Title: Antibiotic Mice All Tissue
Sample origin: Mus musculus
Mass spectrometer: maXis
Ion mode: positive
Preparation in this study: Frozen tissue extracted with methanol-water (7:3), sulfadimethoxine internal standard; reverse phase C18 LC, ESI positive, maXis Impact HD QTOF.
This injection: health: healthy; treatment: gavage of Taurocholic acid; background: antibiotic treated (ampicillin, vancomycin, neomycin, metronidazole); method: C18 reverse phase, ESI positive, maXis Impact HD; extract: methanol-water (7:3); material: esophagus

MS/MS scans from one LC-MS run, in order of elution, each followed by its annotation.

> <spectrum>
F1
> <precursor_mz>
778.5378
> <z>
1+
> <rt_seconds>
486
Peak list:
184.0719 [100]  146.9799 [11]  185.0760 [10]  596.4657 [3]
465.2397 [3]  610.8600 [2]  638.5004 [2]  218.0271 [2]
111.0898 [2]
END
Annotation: Lipid PC 36:6 (C44H76NO8P, [M+H]+); chains and positions are not fixed.

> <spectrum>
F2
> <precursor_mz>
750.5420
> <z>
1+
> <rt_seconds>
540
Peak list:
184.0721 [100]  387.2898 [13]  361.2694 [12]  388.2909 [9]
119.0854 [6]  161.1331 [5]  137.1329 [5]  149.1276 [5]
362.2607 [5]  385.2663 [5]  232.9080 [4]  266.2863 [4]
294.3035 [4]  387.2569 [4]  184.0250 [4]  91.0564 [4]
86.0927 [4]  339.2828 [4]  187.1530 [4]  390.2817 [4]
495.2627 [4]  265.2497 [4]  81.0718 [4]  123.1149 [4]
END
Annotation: Best ion formula, uncertain: C43H77NO7P+. Class: Glycerophospholipids.
Peak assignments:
  119.0854 = C9H11+
  137.1329 = C10H17+

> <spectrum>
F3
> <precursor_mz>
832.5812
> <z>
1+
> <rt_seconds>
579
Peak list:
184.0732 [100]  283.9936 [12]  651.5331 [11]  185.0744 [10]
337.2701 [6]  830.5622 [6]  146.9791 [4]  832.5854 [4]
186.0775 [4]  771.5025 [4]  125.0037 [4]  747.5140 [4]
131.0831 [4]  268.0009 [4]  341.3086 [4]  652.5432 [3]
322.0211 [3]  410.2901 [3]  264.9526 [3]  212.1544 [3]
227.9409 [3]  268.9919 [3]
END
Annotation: Ion C48H83NO8P+, likely [M+H]+ of C48H82NO8P; structure open. Class: Glycerophospholipids.
Peak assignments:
  651.5331 = C43H71O4+
  832.5854 = C48H83NO8P+ (precursor)

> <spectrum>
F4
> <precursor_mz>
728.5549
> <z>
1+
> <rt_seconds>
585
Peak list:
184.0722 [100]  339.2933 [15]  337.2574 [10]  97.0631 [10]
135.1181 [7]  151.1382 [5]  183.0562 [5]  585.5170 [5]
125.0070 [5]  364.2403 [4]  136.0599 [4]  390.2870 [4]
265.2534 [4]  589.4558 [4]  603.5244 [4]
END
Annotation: Precursor ion composition C41H79NO7P+; no structure assigned.
Peak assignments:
  136.0599 = C4H10NO4+
  589.4558 = C33H66O6P+
